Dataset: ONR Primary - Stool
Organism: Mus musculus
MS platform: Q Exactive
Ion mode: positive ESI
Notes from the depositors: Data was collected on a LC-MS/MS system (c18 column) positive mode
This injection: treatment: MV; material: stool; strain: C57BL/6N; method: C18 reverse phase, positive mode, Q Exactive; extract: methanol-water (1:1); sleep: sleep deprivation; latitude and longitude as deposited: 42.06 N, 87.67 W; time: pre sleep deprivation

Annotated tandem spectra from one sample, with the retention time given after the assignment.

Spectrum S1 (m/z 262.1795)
57.0703:7[C4H9+] 58.0656:25[C3H8N+] 149.0598:2[C9H9O2+] 161.0960:1 164.1066:2[C10H14NO+ (loss of C6H10O)] 165.0904:1 179.1064:1 189.0906:7[C12H13O2+ (loss of C4H11N)] 206.1169:2[C12H16NO2+ (loss of C4H8)] 220.1691:1 245.1533:3[C16H21O2+ (loss of NH3)] 262.1796:100[C16H24NO2+ (precursor)]
Call: The ion is C16H24NO2+. Estimated probability 1.00. It comes off at 708 s.

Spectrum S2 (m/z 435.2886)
105.0698:28[C8H9+] 107.0853:15[C8H11+] 119.0856:27[C9H11+] 124.0393:14 131.0854:13[C10H11+] 133.1014:14[C10H13+] 145.1010:29[C11H13+] 159.1166:36[C12H15+] 161.1327:31[C12H17+] 173.1319:32[C13H17+] 228.0477:28 229.0554:25 417.2787:13[C29H37O2+ (loss of H2O)] 435.2873:100[C29H39O3+ (precursor)]
Call: The ion is C29H39O3+. Estimated probability 0.99. It comes off at 252 s.

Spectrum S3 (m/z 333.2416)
56.0021:6 57.9582:5 63.9728:6 71.0155:5 95.0854:11[C7H11+] 123.0439:100[C7H7O2+] 173.0952:6[C12H13O+] 307.1965:6 333.2422:28[C21H33O3+ (precursor)]
Call: The ion is C21H33O3+. Estimated probability 0.98. It comes off at 377 s.
Ranked candidates for C21H32O3 [M+H]+: CC1(C)CCCC2(C)C1CCC(C)(O)C2Cc1ccc(O)c(O)c1, p=17%; CC1(C)CCCC2(C)C1CCC(C)(O)C2Cc1ccc(O)cc1O, p=8%; CC1(C)CCCC2(C)C1CCC(C)(O)C2Cc1cc(O)ccc1O, p=7%; something else, p=68%

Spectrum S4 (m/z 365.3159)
67.0545:8[C5H7+] 70.0654:30[C4H8N+] 72.0810:75[C4H10N+] 81.0700:15[C6H9+] 93.0700:9[C7H9+] 95.0855:7[C7H11+] 109.1015:5[C8H13+] 119.0857:7[C9H11+] 133.1013:6[C10H13+] 149.1330:5[C11H17+] 161.1325:5[C12H17+] 348.2893:71[C22H38NO2+ (loss of NH3)] 349.2910:6 365.3166:100[C22H41N2O2+ (precursor)]
Call: The ion is C22H41N2O2+. Estimated probability 0.99. It comes off at 279 s.

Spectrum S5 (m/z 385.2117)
72.0809:43[C4H10N+] 121.0646:14[C8H9O+] 149.0596:26[C9H9O2+] 219.1489:4[C13H19N2O+] 220.1330:100[C13H18NO2+] 221.1360:5 237.1593:65[C13H21N2O2+] 238.1624:4 385.2142:29[C22H29N2O4+ (precursor)]
Call: The ion is C22H29N2O4+. Estimated probability 0.98. It comes off at 211 s.

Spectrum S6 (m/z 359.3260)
67.0545:6[C5H7+] 72.0809:39[C4H10N+] 81.0701:9[C6H9+] 85.0650:6[C5H9O+] 95.0857:5[C7H11+] 97.1015:7[C7H13+] 107.0856:7[C8H11+] 109.1009:8[C8H13+] 145.1004:5[C11H13+] 202.1426:10[C10H20NO3+] 313.2159:7 324.2900:100[C20H38NO2+ (loss of H2O + NH3)] 341.3163:74[C20H41N2O2+ (loss of H2O)] 359.3251:43[C20H43N2O3+ (precursor)]
Call: Likely formula C20H42N2O3 ([M+H]+, ion C20H43N2O3+). Estimated probability 0.96. It comes off at 281 s.
Ranked candidates for C20H42N2O3 [M+H]+: NCCCCNC(=O)CCCCCCCCC(O)CCCCCCO (in silico), p=9%; NCCCCNC(=O)CCCCCCCC(O)CCCCCCCO (in silico), p=7%; something else, p=84%

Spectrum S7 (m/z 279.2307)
67.0545:66[C5H7+] 69.0703:14[C5H9+] 79.0544:13[C6H7+] 81.0700:100[C6H9+] 93.0700:18[C7H9+] 95.0855:83[C7H11+] 107.0858:19[C8H11+] 109.1011:39[C8H13+] 121.1012:13[C9H13+] 123.1174:22[C9H15+] 137.1330:15[C10H17+] 149.0966:14[C10H13O+] 149.1326:8[C11H17+] 279.2338:52[C18H31O2+ (precursor)]
Call: C18H30O2, seen as [M+H]+: FA 18:3. (fatty acid). It comes off at 314 s.

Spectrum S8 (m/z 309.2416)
67.0544:37[C5H7+] 81.0699:50[C6H9+] 93.0699:43[C7H9+] 95.0854:33[C7H11+] 107.0855:29[C8H11+] 121.1010:81[C9H13+] 133.1008:30[C10H13+] 135.1168:73[C10H15+] 147.1171:31[C11H15+] 151.1116:27[C10H15O+] 165.1275:35[C11H17O+] 259.2049:32[C18H27O+ (loss of CH6O2)] 277.2155:100[C18H29O2+ (loss of CH4O)] 309.2424:60[C19H33O3+ (precursor)]
Call: The ion is C19H33O3+. Likely class: Fatty Acyls. Estimated probability 1.00. It comes off at 429 s.

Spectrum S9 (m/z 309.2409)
67.0545:35[C5H7+] 81.0698:51[C6H9+] 93.0698:34[C7H9+] 95.0852:47[C7H11+] 107.0854:28[C8H11+] 109.1013:30[C8H13+] 121.1008:82[C9H13+] 133.1012:23[C10H13+] 135.1165:69[C10H15+] 147.1165:29[C11H15+] 151.1112:40[C10H15O+] 259.2053:23[C18H27O+ (loss of CH6O2)] 277.2154:100[C18H29O2+ (loss of CH4O)] 309.2441:56[C19H33O3+ (precursor)]
Call: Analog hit: FA 18:3;O | [M+H]+ | delta +14.0157 | +CH2. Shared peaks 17, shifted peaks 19. That gives C19H32O3 ([M+H]+). Suggests one more CH2 (methylated form or homolog). The scaffold is a hypothesis. It comes off at 349 s.

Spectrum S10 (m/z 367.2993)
81.0702:13[C6H9+] 95.0859:14[C7H11+] 109.1015:18[C8H13+] 119.0857:11[C9H11+] 133.1008:16[C10H13+] 135.1169:12[C10H15+] 147.1176:11[C11H15+] 159.1167:14[C12H15+] 173.1333:14[C13H17+] 175.1483:16[C13H19+] 187.1489:30[C14H19+] 189.1645:14[C14H21+] 349.2900:37[C26H37+ (loss of H2O)] 367.2993:100[C26H39O+ (precursor)]
Call: The ion is C26H39O+. Likely class: Steroids and steroid derivatives. Estimated probability 0.97. It comes off at 332 s.
Ranked candidates for C26H42O3 [M+H-2H2O]+: CCC(=O)CCC(C)C1CCC2C3C(O)C=C4CC(O)CCC4(C)C3CCC12C (in silico), p=11%; CC12CCC(O)CC1=CCC1C2CCC2(C)C(CCCC3(O)CCOC3)CCC12, p=5%; C=CC(=O)CCC(C)C1CCC2C3CC(O)C4CC(O)CCC4(C)C3CCC12C (in silico), p=3%; something else, p=81%

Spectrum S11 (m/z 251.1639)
81.0336:28[C5H5O+] 81.0700:34[C6H9+] 95.0491:20[C6H7O+] 109.1011:25[C8H13+] 119.0852:22[C9H11+] 121.0646:13[C8H9O+] 121.1013:23[C9H13+] 125.0960:19 131.0856:30[C10H11+] 145.1011:28[C11H13+] 187.1476:42[C14H19+ (loss of CH2O2 + H2O)] 205.1587:25[C14H21O+ (loss of CH2O2)] 233.1529:37[C15H21O2+ (loss of H2O)] 251.1627:100[C15H23O3+ (precursor)]
Call: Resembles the [M+H-H2O]+ spectrum of 12,15-dihydroxy-7-methyl-8-oxabicyclo[11.3.0]hexadeca-2,10-dien-9-one (CC1CCCC=CC2CC(O)CC2C(O)C=CC(=O)O1, m/z 263.1642); the precursor differs by -C. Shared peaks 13, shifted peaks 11. Ion formula C15H23O3+. The scaffold is a hypothesis. It comes off at 209 s.

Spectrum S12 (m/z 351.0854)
119.0486:4[C8H7O+] 147.0440:4[C9H7O2+] 157.1005:3 175.0386:4[C10H7O3+] 291.0645:4[C18H11O4+ (loss of C2H4O2)] 292.0724:4[C18H12O4+•] 307.0982:4 308.0670:40[C18H12O5+•] 309.0679:4 319.0583:4[C19H11O5+ (loss of CH4O)] 323.0916:37[C19H15O5+ (loss of CO)] 333.2141:3 336.0615:7[C19H12O6+•] 351.0864:100[C20H15O6+ (precursor)]
Call: The ion is C20H15O6+. Estimated probability 0.99. It comes off at 231 s.

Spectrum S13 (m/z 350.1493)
91.0541:11[C7H7+] 120.0808:34[C8H10N+] 130.0651:26[C9H8N+] 146.0595:14[C9H8NO+] 157.0759:35[C10H9N2+] 158.0597:11[C10H8NO+] 175.0867:29[C10H11N2O+] 185.0711:13[C11H9N2O+] 189.1021:26[C11H13N2O+] 205.0977:26[C11H13N2O2+] 217.0970:12[C12H13N2O2+] 304.1442:25[C19H18N3O+ (loss of CH2O2)] 332.1388:100[C20H18N3O2+ (loss of H2O)] 350.1507:57[C20H20N3O3+ (precursor)]
Call: Likely formula C20H19N3O3 ([M+H]+, ion C20H20N3O3+). Estimated probability 0.96. It comes off at 223 s.
Ranked candidates for C20H19N3O3 [M+H]+: O=C1NC(Cc2ccccc2)C(=O)N2C1CC1(O)c3ccccc3NC21, p=50%; O=C1NC(Cc2cn(O)c3ccccc23)C(=O)NC1Cc1ccccc1, p=6%; something else, p=44%

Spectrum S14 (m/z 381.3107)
67.0543:11[C5H7+] 72.0809:100[C4H10N+] 89.1072:60[C4H13N2+] 95.0857:16[C7H11+] 107.0856:11[C8H11+] 109.1015:14[C8H13+] 123.0809:10[C8H11O+] 133.1009:13[C10H13+] 249.1963:13[C15H25N2O+] 363.3005:58[C22H39N2O2+ (loss of H2O)] 381.3071:12[C22H41N2O3+ (precursor)]
Call: Likely formula C22H40N2O3 ([M+H]+, ion C22H41N2O3+). Estimated probability 0.78. It comes off at 250 s.
Ranked candidates for C22H40N2O3 [M+H]+: CCCCCC(O)C=CC1CCC(=O)C1CCCCC(=O)NCCCCN (in silico), p=11%; something else, p=89%

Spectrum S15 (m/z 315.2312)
67.0547:12[C5H7+] 81.0700:24[C6H9+] 93.0698:11[C7H9+] 95.0854:31[C7H11+] 109.1010:11[C8H13+] 119.0855:13[C9H11+] 121.1011:13[C9H13+] 133.0999:19 135.0801:9[C9H11O+] 135.1169:13[C10H15+] 173.1325:11[C13H17+] 251.0948:11 297.2198:10[C21H29O+ (loss of H2O)] 315.2309:100[C21H31O2+ (precursor)]
Call: The ion is C21H31O2+. Estimated probability 1.00. It comes off at 344 s.
Ranked candidates for C21H30O2 [M+H]+: 16-Dehydropregnenolone, CC(=O)C1=CCC2C3CC=C4CC(O)CCC4(C)C3CCC12C, p=25%; something else, p=75%

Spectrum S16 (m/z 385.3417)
67.0546:9[C5H7+] 72.0809:59[C4H10N+] 81.0700:6[C6H9+] 95.0854:8[C7H11+] 97.1009:5[C7H13+] 107.0858:7[C8H11+] 109.1011:9[C8H13+] 121.1008:5[C9H13+] 349.2896:5 350.3051:85[C22H40NO2+ (loss of H2O + NH3)] 351.3075:5 362.3861:5 367.3320:100[C22H43N2O2+ (loss of H2O)] 385.3468:38
Call: Likely formula C22H44N2O3 ([M+H]+, ion C22H45N2O3+). Estimated probability 0.96. It comes off at 295 s.

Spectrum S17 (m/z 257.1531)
95.0854:6[C7H11+] 117.0696:7[C9H9+] 131.0852:20[C10H11+] 140.0684:8 143.0850:8[C11H11+] 145.1008:19[C11H13+] 157.1007:10[C12H13+] 159.1172:11[C12H15+ (loss of C5H6O2)] 169.1013:9[C13H13+ (loss of C4H8O2)] 171.1158:9[C13H15+ (loss of C4H6O2)] 183.1164:9[C14H15+ (loss of C3H6O2)] 197.1324:8[C15H17+ (loss of C2H4O2)] 211.1470:45[C16H19+ (loss of CH2O2)] 257.1534:100[C17H21O2+ (precursor)]
Call: The ion is C17H21O2+. Estimated probability 0.99. It comes off at 297 s.

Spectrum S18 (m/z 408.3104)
81.0700:15[C6H9+] 105.0697:13[C8H9+] 107.0852:6[C8H11+] 119.0851:6[C9H11+] 121.1010:6[C9H13+] 145.1010:11[C11H13+] 147.1165:7[C11H15+] 159.1170:11[C12H15+] 171.1167:6 173.1318:10[C13H17+] 213.1636:12[C16H21+] 355.2630:100[C24H35O2+ (loss of 2 H2O + NH3)] 356.2653:13 373.2732:25[C24H37O3+ (loss of H2O + NH3)]
Call: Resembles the [M+NH4]+ spectrum of ChenoDeoxyCholic acid (CC(CCC(=O)O)C1CCC2C3C(O)CC4CC(O)CCC4(C)C3CCC12C, m/z 410.3265); the precursor differs by -H2. 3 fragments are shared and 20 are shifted. That gives C24H38O4 ([M+NH4]+). Suggests two fewer hydrogens (one more ring or double bond). Treat the relationship as a lead only. It comes off at 257 s.

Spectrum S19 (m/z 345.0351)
58.9952:5[C2H3S+] 81.0699:12 107.0848:8 144.9548:6 227.0089:6 241.0424:42[C13H9N2OS+] 258.0038:60[C13H8NOS2+ (loss of C3H5NO2)] 299.0298:95[C15H11N2OS2+ (loss of CH2O2)] 313.1074:8 345.0357:100[C16H13N2O3S2+ (precursor)]
Call: Likely formula C16H12N2O3S2 ([M+H]+, ion C16H13N2O3S2+). Estimated probability 0.97. It comes off at 299 s.
Ranked candidates for C16H12N2O3S2 [M+H]+: O=C(O)C1CSC(C2=NC3=CC(C=c4cc(O)ccc4=C3)S2)=N1, p=12%; COc1ccc2c(ccc3nc(C4=NC(C(=O)O)CS4)sc32)c1 (in silico), p=10%; O=C(O)C1CSC(c2cc(O)c3c(c2)Sc2ccccc2N3)=N1 (in silico), p=3%; something else, p=75%

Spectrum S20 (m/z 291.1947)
81.0699:24[C6H9+] 93.0696:15[C7H9+] 105.0697:14[C8H9+] 107.0852:14[C8H11+] 109.0647:16[C7H9O+] 119.0856:16[C9H11+] 121.0644:18[C8H9O+] 123.0804:14[C8H11O+] 131.0856:17[C10H11+] 135.0804:26[C9H11O+] 145.1007:17[C11H13+] 149.0957:23[C10H13O+] 273.1843:32[C18H25O2+ (loss of H2O)] 291.1942:100[C18H27O3+ (precursor)]
Call: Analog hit: FA 18:3;O2 | [M+H-H2O]+ | delta -2.0157 | -H2. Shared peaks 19, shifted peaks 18. That gives C18H27O3+. The link is tentative. It comes off at 209 s.
